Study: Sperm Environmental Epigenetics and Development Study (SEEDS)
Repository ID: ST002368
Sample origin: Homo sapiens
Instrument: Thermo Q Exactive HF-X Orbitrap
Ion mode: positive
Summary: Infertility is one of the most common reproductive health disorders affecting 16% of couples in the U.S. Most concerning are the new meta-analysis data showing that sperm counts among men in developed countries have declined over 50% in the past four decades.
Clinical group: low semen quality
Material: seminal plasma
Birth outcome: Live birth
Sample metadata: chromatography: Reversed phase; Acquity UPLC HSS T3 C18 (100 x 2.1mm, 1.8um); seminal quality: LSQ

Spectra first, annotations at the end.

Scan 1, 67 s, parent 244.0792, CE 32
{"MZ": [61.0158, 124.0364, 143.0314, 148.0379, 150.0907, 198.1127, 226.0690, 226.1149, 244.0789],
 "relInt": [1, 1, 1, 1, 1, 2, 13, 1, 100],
 "annotation": ["", "C4H7NNaO2+", "C4H8NaO4+", "", "", "", "C8H13NNaO5+ (H2O lost)", "", "C8H15NNaO6+ precursor"]}
Scan 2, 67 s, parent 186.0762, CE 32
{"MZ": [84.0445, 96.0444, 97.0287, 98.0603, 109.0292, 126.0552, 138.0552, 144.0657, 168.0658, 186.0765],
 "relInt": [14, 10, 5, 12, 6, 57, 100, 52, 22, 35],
 "annotation": ["C4H6NO+", "C5H6NO+ (C3H6O3 lost)", "C5H5O2+ (C3H7NO2 lost)", "C5H8NO+ (C3H4O3 lost)", "C6H5O2+ (C2H7NO2 lost)", "C6H8NO2+ (C2H4O2 lost)", "C7H8NO2+ (CH4O2 lost)", "C6H10NO3+ (C2H2O lost)", "C8H10NO3+ (H2O lost)", "C8H12NO4+ precursor"]}
Scan 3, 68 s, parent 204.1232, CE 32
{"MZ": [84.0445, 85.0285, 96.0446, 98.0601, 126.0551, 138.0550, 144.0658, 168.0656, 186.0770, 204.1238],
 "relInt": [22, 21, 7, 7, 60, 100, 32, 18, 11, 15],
 "annotation": ["C4H6NO+", "C4H5O2+", "C5H6NO+", "C5H8NO+", "C6H8NO2+ (C3H10O2 lost)", "C7H8NO2+ (C2H10O2 lost)", "C6H10NO3+ (C3H8O lost)", "", "", "C9H18NO4+ precursor"]}

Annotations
1 (244.0792): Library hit: N-acetylglucosamine; C8H15NO6; [M+Na]+; O1C(O)C(N=C(C)O)C(O)C(O)C1CO. Alternative with the same formula: N-Acetyl-D-Mannosamine (CC(O)=NC(C=O)C(O)C(O)C(O)CO).
2 (186.0762): The ion is C8H12NO4+. May be an in-source fragment.
3 (204.1232): The ion is C9H18NO4+.
Chance of each structure for C9H19NO5 [M+H-H2O]+: 0.06 3,4,5,6-tetrahydroxy-2-(propan-2-ylamino)hexanal, CC(C)NC(C=O)C(O)C(O)C(O)CO | 0.06 6-(hydroxymethyl)-3-(propan-2-ylamino)oxane-2,4,5-triol, CC(C)NC1C(O)OC(CO)C(O)C1O | 0.88 none of these
